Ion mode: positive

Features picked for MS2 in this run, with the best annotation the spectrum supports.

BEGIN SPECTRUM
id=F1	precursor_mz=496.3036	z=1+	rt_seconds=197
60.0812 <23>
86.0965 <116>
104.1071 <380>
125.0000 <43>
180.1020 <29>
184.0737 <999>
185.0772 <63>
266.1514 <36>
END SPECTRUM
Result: [M+H]+ of PC 15:0, C23H46NO8P. (p = 0.94).
Annotated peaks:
  184.0737 C5H15NO4P+
  125.0000 C2H6O4P+
  104.1071 C5H14NO+
  86.0965 C5H12N+

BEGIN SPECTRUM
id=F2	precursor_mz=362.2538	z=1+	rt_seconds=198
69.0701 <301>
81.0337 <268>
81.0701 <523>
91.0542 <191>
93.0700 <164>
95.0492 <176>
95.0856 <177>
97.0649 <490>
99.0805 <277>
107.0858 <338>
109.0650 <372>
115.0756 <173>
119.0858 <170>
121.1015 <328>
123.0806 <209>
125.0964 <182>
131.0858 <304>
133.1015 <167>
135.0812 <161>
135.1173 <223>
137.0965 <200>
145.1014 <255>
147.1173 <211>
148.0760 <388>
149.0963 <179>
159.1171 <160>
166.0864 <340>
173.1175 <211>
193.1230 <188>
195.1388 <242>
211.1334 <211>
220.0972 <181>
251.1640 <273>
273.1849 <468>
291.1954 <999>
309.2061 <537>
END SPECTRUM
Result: Composition C18H36NO6+; not identified further. (p = 0.98).
Annotated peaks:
  309.2061 C18H29O4+ (2 H2O + NH3 lost)
  291.1954 C18H27O3+ (H9NO3 lost)
  273.1849 C18H25O2+ (H11NO4 lost)
  251.1640 C15H23O3+ (C3H13NO3 lost)
  195.1388 C12H19O2+ (C6H17NO4 lost)
  193.1230 C12H17O2+ (C6H19NO4 lost)
  173.1175 C9H17O3+ (C9H19NO3 lost)
  166.0864 C9H12NO2+ (C9H24O4 lost)
  159.1171 C12H15+
  149.0963 C10H13O+
  147.1173 C11H15+
  145.1014 C11H13+
  137.0965 C9H13O+
  135.1173 C10H15+
  135.0812 C9H11O+
  133.1015 C10H13+
  131.0858 C10H11+
  125.0964 C8H13O+
  123.0806 C8H11O+
  121.1015 C9H13+
  119.0858 C9H11+
  115.0756 C6H11O2+
  109.0650 C7H9O+
  107.0858 C8H11+
  99.0805 C6H11O+
  97.0649 C6H9O+
  95.0856 C7H11+
  95.0492 C6H7O+
  93.0700 C7H9+
  91.0542 C7H7+
  81.0701 C6H9+
  81.0337 C5H5O+
  69.0701 C5H9+

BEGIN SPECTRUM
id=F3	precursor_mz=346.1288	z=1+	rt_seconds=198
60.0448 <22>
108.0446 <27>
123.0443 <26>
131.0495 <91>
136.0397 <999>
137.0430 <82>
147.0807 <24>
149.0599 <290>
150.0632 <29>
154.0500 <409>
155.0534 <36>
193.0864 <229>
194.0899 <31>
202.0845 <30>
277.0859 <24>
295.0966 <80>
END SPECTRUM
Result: Ion C18H20NO6+, likely [M+H]+ of C18H19NO6; structure open. Likely class: Benzene and substituted derivatives. (p = 0.96).
Annotated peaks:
  193.0864 C11H13O3+ (C7H7NO3 lost)
  154.0500 C7H8NO3+ (C11H12O3 lost)
  149.0599 C9H9O2+ (C9H11NO4 lost)
  136.0397 C7H6NO2+
  131.0495 C9H7O+

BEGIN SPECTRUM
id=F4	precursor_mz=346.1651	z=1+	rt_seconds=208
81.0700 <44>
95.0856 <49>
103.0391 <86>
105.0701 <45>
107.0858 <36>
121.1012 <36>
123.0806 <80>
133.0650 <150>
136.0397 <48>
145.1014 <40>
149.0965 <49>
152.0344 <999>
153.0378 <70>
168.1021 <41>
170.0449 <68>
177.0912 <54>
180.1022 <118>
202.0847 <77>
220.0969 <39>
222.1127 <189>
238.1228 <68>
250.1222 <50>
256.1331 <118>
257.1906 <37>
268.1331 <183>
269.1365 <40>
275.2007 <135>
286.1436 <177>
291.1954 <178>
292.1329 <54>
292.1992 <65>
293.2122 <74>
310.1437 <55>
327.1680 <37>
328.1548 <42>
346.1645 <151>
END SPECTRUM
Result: Ion C19H24NO5+, likely [M+H]+ of C19H23NO5; structure open. (p = 0.78).
Annotated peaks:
  346.1645 C19H24NO5+ precursor
  328.1548 C19H22NO4+ (H2O lost)
  310.1437 C19H20NO3+ (2 H2O lost)
  292.1329 C19H18NO2+ (3 H2O lost)
  286.1436 C17H20NO3+ (C2H4O2 lost)
  268.1331 C17H18NO2+ (C2H6O3 lost)
  256.1331 C16H18NO2+ (C3H6O3 lost)
  250.1222 C17H16NO+ (C2H8O4 lost)
  238.1228 C16H16NO+ (C3H8O4 lost)
  222.1127 C12H16NO3+ (C7H8O2 lost)
  180.1022 C10H14NO2+ (C9H10O3 lost)
  177.0912 C11H13O2+ (C8H11NO3 lost)
  170.0449 C7H8NO4+ (C12H16O lost)
  168.1021 C9H14NO2+ (C10H10O3 lost)
  152.0344 C7H6NO3+ (C12H18O2 lost)
  149.0965 C10H13O+ (C9H11NO4 lost)
  136.0397 C7H6NO2+
  133.0650 C9H9O+
  123.0806 C8H11O+
  105.0701 C8H9+
  103.0391 C4H7O3+
  95.0856 C7H11+
  81.0700 C6H9+

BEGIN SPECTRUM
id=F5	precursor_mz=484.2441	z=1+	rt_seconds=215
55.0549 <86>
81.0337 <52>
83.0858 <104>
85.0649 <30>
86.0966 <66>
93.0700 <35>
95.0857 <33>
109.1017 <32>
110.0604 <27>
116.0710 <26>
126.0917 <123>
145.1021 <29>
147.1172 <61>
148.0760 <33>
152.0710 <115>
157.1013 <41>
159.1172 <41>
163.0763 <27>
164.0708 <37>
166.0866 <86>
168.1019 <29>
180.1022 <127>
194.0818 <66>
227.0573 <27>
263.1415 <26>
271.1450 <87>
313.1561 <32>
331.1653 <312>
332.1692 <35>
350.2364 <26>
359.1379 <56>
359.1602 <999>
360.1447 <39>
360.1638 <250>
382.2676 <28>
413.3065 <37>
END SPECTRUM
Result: Composition C26H34N3O6+; not identified further. Likely class: Tetrapyrroles and derivatives. (p = 0.98).
Annotated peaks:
  359.1602 C19H23N2O5+ (C7H11NO lost)
  331.1653 C18H23N2O4+ (C8H11NO2 lost)
  271.1450 C16H19N2O2+
  194.0818 C10H12NO3+
  180.1022 C10H14NO2+
  166.0866 C9H12NO2+
  159.1172 C12H15+
  157.1013 C12H13+
  152.0710 C8H10NO2+
  147.1172 C11H15+
  126.0917 C7H12NO+
  86.0966 C5H12N+
  83.0858 C6H11+
  81.0337 C5H5O+
  55.0549 C4H7+

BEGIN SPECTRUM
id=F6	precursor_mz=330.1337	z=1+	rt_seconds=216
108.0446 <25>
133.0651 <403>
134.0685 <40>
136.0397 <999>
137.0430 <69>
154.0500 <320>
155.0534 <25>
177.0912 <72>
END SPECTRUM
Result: Composition C18H20NO5+; not identified further. Likely class: Benzene and substituted derivatives. (p = 1.00).
Annotated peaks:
  177.0912 C11H13O2+ (C7H7NO3 lost)
  154.0500 C7H8NO3+ (C11H12O2 lost)
  136.0397 C7H6NO2+ (C11H14O3 lost)
  133.0651 C9H9O+ (C9H11NO4 lost)

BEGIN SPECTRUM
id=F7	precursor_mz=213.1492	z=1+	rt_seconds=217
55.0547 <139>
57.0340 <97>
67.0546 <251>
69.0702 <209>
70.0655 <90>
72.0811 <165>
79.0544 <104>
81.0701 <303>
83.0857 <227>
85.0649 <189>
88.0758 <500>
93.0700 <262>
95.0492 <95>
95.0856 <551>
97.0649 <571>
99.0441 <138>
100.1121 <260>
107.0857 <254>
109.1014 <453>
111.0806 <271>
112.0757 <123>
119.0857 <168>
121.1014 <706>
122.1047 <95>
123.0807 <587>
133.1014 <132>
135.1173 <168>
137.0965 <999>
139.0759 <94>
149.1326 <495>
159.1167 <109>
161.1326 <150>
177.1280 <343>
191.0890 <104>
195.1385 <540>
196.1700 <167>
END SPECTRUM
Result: Ion C12H21O3+, likely [M+H]+ of C12H20O3; structure open. (p = 0.95).
Annotated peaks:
  195.1385 C12H19O2+ (H2O lost)
  177.1280 C12H17O+ (2 H2O lost)
  159.1167 C12H15+ (3 H2O lost)
  149.1326 C11H17+ (CH2O2 + H2O lost)
  139.0759 C8H11O2+ (C4H10O lost)
  137.0965 C9H13O+ (C3H8O2 lost)
  135.1173 C10H15+ (C2H6O3 lost)
  133.1014 C10H13+ (C2H8O3 lost)
  123.0807 C8H11O+ (C4H10O2 lost)
  121.1014 C9H13+ (C3H8O3 lost)
  119.0857 C9H11+ (C3H10O3 lost)
  111.0806 C7H11O+ (C5H10O2 lost)
  109.1014 C8H13+ (C4H8O3 lost)
  107.0857 C8H11+ (C4H10O3 lost)
  99.0441 C5H7O2+ (C7H14O lost)
  97.0649 C6H9O+ (C6H12O2 lost)
  95.0856 C7H11+ (C5H10O3 lost)
  95.0492 C6H7O+ (C6H14O2 lost)
  93.0700 C7H9+ (C5H12O3 lost)
  85.0649 C5H9O+ (C7H12O2 lost)
  83.0857 C6H11+ (C6H10O3 lost)
  81.0701 C6H9+ (C6H12O3 lost)
  79.0544 C6H7+ (C6H14O3 lost)
  69.0702 C5H9+ (C7H12O3 lost)
  67.0546 C5H7+ (C7H14O3 lost)
  57.0340 C3H5O+ (C9H16O2 lost)
  55.0547 C4H7+ (C8H14O3 lost)

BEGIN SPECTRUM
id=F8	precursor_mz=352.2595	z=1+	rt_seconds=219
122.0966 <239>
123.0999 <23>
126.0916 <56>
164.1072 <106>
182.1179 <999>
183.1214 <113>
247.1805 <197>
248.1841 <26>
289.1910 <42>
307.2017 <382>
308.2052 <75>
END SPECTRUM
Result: Tentative composition C19H34N3O3+. (p = 0.82).
Annotated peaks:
  307.2017 C17H27N2O3+ (C2H7N lost)
  289.1910 C17H25N2O2+ (C2H9NO lost)
  247.1805 C15H23N2O+ (C4H11NO2 lost)
  182.1179 C10H16NO2+ (C9H18N2O lost)
  164.1072 C10H14NO+ (C9H20N2O2 lost)
  126.0916 C7H12NO+
  122.0966 C8H12N+

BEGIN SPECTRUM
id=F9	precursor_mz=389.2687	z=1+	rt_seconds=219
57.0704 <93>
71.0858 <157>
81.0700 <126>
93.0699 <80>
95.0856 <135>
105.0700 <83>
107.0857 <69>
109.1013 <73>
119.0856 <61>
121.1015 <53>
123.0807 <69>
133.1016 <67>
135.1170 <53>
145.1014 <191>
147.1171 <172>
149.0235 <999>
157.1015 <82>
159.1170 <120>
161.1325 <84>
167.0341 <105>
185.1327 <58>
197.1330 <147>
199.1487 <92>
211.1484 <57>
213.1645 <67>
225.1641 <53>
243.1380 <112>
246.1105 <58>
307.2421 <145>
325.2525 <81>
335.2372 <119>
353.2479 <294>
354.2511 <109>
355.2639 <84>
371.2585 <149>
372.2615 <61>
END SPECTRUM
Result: Ion C24H37O4+, likely [M+H]+ of C24H36O4; structure open. Likely class: Steroids and steroid derivatives. (p = 0.81).
Annotated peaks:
  371.2585 C24H35O3+ (H2O lost)
  353.2479 C24H33O2+ (2 H2O lost)
  335.2372 C24H31O+ (3 H2O lost)
  325.2525 C23H33O+ (CH2O2 + H2O lost)
  307.2421 C23H31+ (CH6O4 lost)
  243.1380 C16H19O2+ (C8H18O2 lost)
  225.1641 C17H21+ (C7H16O4 lost)
  213.1645 C16H21+ (C8H16O4 lost)
  211.1484 C16H19+ (C8H18O4 lost)
  199.1487 C15H19+ (C9H18O4 lost)
  197.1330 C15H17+ (C9H20O4 lost)
  185.1327 C14H17+
  167.0341 C8H7O4+
  161.1325 C12H17+
  159.1170 C12H15+
  157.1015 C12H13+
  149.0235 C8H5O3+
  147.1171 C11H15+
  145.1014 C11H13+
  135.1170 C10H15+
  133.1016 C10H13+
  123.0807 C8H11O+
  121.1015 C9H13+
  119.0856 C9H11+
  109.1013 C8H13+
  107.0857 C8H11+
  105.0700 C8H9+
  95.0856 C7H11+
  93.0699 C7H9+
  81.0700 C6H9+
  71.0858 C5H11+
  57.0704 C4H9+
Candidates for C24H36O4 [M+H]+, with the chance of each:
  3,12-Diketocholanic acid, CC(CCC(=O)O)C1CCC2C3CCC4CC(=O)CCC4(C)C3CC(=O)C12C, p=0.46
  7,12-Dioxo-5beta-cholan-24-oic acid, CC(CCC(=O)O)C1CCC2C3C(=O)CC4CCCCC4(C)C3CC(=O)C12C, p=0.04
  something else, p=0.50

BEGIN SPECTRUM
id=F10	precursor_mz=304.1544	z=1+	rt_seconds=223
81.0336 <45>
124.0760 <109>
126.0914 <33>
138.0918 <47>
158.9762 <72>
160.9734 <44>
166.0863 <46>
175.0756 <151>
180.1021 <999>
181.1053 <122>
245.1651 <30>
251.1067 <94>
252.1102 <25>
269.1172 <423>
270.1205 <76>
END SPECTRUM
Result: Composition C17H22NO4+; not identified further. (p = 1.00).
Annotated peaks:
  269.1172 C17H17O3+ (H2O + NH3 lost)
  251.1067 C17H15O2+ (2 H2O + NH3 lost)
  180.1021 C10H14NO2+ (C7H8O2 lost)
  175.0756 C11H11O2+ (C6H11NO2 lost)
  166.0863 C9H12NO2+ (C8H10O2 lost)
  81.0336 C5H5O+

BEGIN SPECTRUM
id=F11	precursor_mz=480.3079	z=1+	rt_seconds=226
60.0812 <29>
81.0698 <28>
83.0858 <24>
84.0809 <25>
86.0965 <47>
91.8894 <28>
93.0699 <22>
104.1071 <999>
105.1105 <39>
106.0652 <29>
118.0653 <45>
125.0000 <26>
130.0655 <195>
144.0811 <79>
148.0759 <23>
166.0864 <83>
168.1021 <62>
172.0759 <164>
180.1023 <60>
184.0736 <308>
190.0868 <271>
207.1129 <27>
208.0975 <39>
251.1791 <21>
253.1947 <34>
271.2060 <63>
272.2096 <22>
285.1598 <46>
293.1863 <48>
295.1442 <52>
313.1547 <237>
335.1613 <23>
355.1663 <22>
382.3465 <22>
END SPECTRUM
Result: lysophosphatidylcholine; LPC 15:1; C23H46NO7P; [M+H]+.
Annotated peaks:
  190.0868 C11H12NO2+
  184.0736 C5H15NO4P+
  180.1023 C10H14NO2+
  172.0759 C11H10NO+
  168.1021 C9H14NO2+
  166.0864 C9H12NO2+
  144.0811 C10H10N+
  130.0655 C9H8N+
  118.0653 C8H8N+
  104.1071 C5H14NO+
  86.0965 C5H12N+

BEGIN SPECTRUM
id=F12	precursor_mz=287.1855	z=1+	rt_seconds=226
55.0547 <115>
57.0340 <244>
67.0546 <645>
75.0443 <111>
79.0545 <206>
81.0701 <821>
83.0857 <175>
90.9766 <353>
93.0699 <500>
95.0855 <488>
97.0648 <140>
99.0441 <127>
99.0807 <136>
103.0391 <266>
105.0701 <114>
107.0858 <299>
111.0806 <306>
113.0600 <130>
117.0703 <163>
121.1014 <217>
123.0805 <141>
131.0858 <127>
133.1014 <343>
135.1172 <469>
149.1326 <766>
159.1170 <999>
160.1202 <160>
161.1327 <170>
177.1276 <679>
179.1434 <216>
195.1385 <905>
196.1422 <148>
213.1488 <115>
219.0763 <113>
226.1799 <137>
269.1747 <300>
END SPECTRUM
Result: Composition C15H27O5+; not identified further. (p = 0.97).
Annotated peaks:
  269.1747 C15H25O4+ (H2O lost)
  213.1488 C12H21O3+ (C3H6O2 lost)
  195.1385 C12H19O2+ (C3H8O3 lost)
  179.1434 C12H19O+ (C3H8O4 lost)
  177.1276 C12H17O+ (C3H10O4 lost)
  161.1327 C12H17+ (C3H10O5 lost)
  159.1170 C12H15+ (C3H12O5 lost)
  149.1326 C11H17+ (C4H10O5 lost)
  135.1172 C10H15+ (C5H12O5 lost)
  133.1014 C10H13+ (C5H14O5 lost)
  131.0858 C10H11+ (C5H16O5 lost)
  123.0805 C8H11O+ (C7H16O4 lost)
  121.1014 C9H13+ (C6H14O5 lost)
  117.0703 C9H9+ (C6H18O5 lost)
  113.0600 C6H9O2+ (C9H18O3 lost)
  111.0806 C7H11O+ (C8H16O4 lost)
  107.0858 C8H11+ (C7H16O5 lost)
  105.0701 C8H9+ (C7H18O5 lost)
  103.0391 C4H7O3+ (C11H20O2 lost)
  99.0807 C6H11O+ (C9H16O4 lost)
  99.0441 C5H7O2+ (C10H20O3 lost)
  97.0648 C6H9O+ (C9H18O4 lost)
  95.0855 C7H11+ (C8H16O5 lost)
  93.0699 C7H9+ (C8H18O5 lost)
  83.0857 C6H11+
  81.0701 C6H9+
  79.0545 C6H7+
  75.0443 C3H7O2+
  67.0546 C5H7+
  57.0340 C3H5O+
  55.0547 C4H7+

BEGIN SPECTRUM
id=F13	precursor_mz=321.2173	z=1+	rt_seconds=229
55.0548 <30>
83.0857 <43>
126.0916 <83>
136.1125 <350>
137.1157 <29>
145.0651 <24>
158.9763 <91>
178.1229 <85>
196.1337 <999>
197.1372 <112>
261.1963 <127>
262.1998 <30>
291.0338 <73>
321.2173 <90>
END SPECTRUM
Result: Tentative composition C18H29N2O3+. (p = 0.81).
Annotated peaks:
  321.2173 C18H29N2O3+ precursor
  261.1963 C16H25N2O+ (C2H4O2 lost)
  196.1337 C11H18NO2+ (C7H11NO lost)
  178.1229 C11H16NO+ (C7H13NO2 lost)
  136.1125 C9H14N+ (C9H15NO3 lost)
  126.0916 C7H12NO+ (C11H17NO2 lost)
  83.0857 C6H11+

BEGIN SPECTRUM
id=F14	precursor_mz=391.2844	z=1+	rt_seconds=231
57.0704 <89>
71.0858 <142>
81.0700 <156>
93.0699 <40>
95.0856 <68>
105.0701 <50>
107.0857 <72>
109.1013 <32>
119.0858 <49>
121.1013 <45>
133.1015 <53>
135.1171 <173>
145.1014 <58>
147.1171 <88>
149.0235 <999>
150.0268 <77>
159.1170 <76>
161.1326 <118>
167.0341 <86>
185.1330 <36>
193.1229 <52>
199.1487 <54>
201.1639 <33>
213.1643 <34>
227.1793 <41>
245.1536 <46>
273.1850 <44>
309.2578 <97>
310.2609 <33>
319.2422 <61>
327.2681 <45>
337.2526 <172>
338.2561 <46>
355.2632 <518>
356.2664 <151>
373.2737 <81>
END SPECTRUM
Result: Composition C24H39O4+; not identified further. Likely class: Steroids and steroid derivatives. (p = 1.00).
Annotated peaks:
  373.2737 C24H37O3+ (H2O lost)
  355.2632 C24H35O2+ (2 H2O lost)
  337.2526 C24H33O+ (3 H2O lost)
  327.2681 C23H35O+ (CH2O2 + H2O lost)
  319.2422 C24H31+ (H8O4 lost)
  309.2578 C23H33+ (CH6O4 lost)
  273.1850 C18H25O2+ (C6H14O2 lost)
  245.1536 C16H21O2+ (C8H18O2 lost)
  227.1793 C17H23+ (C7H16O4 lost)
  199.1487 C15H19+ (C9H20O4 lost)
  193.1229 C12H17O2+ (C12H22O2 lost)
  167.0341 C8H7O4+
  161.1326 C12H17+
  159.1170 C12H15+
  149.0235 C8H5O3+
  147.1171 C11H15+
  145.1014 C11H13+
  135.1171 C10H15+
  133.1015 C10H13+
  121.1013 C9H13+
  119.0858 C9H11+
  107.0857 C8H11+
  105.0701 C8H9+
  95.0856 C7H11+
  93.0699 C7H9+
  81.0700 C6H9+
  71.0858 C5H11+
  57.0704 C4H9+

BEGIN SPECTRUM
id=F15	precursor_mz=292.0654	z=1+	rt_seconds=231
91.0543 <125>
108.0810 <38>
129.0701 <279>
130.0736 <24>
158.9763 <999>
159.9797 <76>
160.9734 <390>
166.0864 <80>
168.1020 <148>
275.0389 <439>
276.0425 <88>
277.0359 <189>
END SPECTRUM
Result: Composition C16H16Cl2N+; not identified further. Likely class: Tetralins. (p = 0.99).
Annotated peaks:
  275.0389 C16H13Cl2+ (NH3 lost)
  158.9763 C7H5Cl2+ (C9H11N lost)
  129.0701 C10H9+ (C6H7Cl2N lost)
  91.0543 C7H7+

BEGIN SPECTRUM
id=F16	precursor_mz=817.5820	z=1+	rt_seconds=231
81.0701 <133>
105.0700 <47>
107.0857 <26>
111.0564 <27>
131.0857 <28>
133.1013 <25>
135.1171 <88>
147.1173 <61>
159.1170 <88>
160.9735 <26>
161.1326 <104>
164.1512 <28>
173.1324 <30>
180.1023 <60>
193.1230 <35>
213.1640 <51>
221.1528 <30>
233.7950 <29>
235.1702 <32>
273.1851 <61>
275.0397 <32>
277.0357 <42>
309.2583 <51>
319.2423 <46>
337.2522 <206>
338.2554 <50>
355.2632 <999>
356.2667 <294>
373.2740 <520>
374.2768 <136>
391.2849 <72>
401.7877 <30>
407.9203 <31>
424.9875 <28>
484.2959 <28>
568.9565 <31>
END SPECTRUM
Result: Composition C48H81O10+; not identified further. Likely class: Steroids and steroid derivatives. (p = 1.00).
Annotated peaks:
  391.2849 C24H39O4+
  373.2740 C24H37O3+
  355.2632 C24H35O2+
  337.2522 C24H33O+
  319.2423 C24H31+
  309.2583 C23H33+
  273.1851 C18H25O2+
  213.1640 C16H21+
  161.1326 C12H17+
  159.1170 C12H15+
  147.1173 C11H15+
  135.1171 C10H15+
  105.0700 C8H9+
  81.0701 C6H9+
Candidates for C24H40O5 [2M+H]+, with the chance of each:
  Muricholic acid, CC(CCC(=O)O)C1CCC2C3C(O)C(O)C4CC(O)CCC4(C)C3CCC12C, p=0.30
  something else, p=0.70

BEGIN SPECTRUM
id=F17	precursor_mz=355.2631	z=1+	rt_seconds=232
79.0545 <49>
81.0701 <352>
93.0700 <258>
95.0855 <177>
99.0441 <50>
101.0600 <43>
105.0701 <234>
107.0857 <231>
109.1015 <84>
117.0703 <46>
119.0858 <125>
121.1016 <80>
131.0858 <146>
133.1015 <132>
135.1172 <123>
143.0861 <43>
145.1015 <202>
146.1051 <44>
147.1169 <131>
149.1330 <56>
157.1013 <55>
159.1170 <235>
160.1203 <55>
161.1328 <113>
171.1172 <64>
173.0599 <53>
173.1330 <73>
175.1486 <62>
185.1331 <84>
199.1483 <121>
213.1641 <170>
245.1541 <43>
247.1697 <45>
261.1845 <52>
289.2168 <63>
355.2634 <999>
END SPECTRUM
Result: Composition C24H35O2+; not identified further. Likely class: Steroids and steroid derivatives. (p = 1.00).
Annotated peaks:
  355.2634 C24H35O2+ precursor
  289.2168 C19H29O2+ (C5H6 lost)
  261.1845 C17H25O2+ (C7H10 lost)
  247.1697 C16H23O2+ (C8H12 lost)
  245.1541 C16H21O2+ (C8H14 lost)
  213.1641 C16H21+ (C8H14O2 lost)
  199.1483 C15H19+ (C9H16O2 lost)
  185.1331 C14H17+ (C10H18O2 lost)
  175.1486 C13H19+ (C11H16O2 lost)
  173.1330 C13H17+ (C11H18O2 lost)
  173.0599 C11H9O2+ (C13H26 lost)
  171.1172 C13H15+ (C11H20O2 lost)
  161.1328 C12H17+ (C12H18O2 lost)
  159.1170 C12H15+ (C12H20O2 lost)
  157.1013 C12H13+ (C12H22O2 lost)
  149.1330 C11H17+
  147.1169 C11H15+
  145.1015 C11H13+
  143.0861 C11H11+
  135.1172 C10H15+
  133.1015 C10H13+
  131.0858 C10H11+
  121.1016 C9H13+
  119.0858 C9H11+
  117.0703 C9H9+
  109.1015 C8H13+
  107.0857 C8H11+
  105.0701 C8H9+
  101.0600 C5H9O2+
  99.0441 C5H7O2+
  95.0855 C7H11+
  93.0700 C7H9+
  81.0701 C6H9+
  79.0545 C6H7+

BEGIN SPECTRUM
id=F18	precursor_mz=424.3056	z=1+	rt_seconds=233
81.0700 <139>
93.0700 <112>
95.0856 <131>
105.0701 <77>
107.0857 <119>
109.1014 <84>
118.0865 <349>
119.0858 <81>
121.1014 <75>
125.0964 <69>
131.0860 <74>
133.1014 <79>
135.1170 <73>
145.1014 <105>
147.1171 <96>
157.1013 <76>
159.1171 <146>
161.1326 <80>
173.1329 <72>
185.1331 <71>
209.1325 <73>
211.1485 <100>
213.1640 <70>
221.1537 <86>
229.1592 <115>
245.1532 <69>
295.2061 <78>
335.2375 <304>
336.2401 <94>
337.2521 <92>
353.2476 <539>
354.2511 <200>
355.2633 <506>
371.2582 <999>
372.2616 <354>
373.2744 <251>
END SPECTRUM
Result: Composition C24H42NO5+; not identified further. Likely class: Steroids and steroid derivatives. (p = 1.00).
Annotated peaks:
  371.2582 C24H35O3+ (2 H2O + NH3 lost)
  353.2476 C24H33O2+ (H9NO3 lost)
  335.2375 C24H31O+ (H11NO4 lost)
  295.2061 C21H27O+ (C3H15NO4 lost)
  229.1592 C16H21O+ (C8H21NO4 lost)
  221.1537 C14H21O2+
  213.1640 C16H21+
  211.1485 C16H19+
  209.1325 C16H17+
  185.1331 C14H17+
  173.1329 C13H17+
  161.1326 C12H17+
  159.1171 C12H15+
  157.1013 C12H13+
  147.1171 C11H15+
  145.1014 C11H13+
  135.1170 C10H15+
  133.1014 C10H13+
  131.0860 C10H11+
  125.0964 C8H13O+
  121.1014 C9H13+
  119.0858 C9H11+
  109.1014 C8H13+
  107.0857 C8H11+
  105.0701 C8H9+
  95.0856 C7H11+
  93.0700 C7H9+
  81.0700 C6H9+
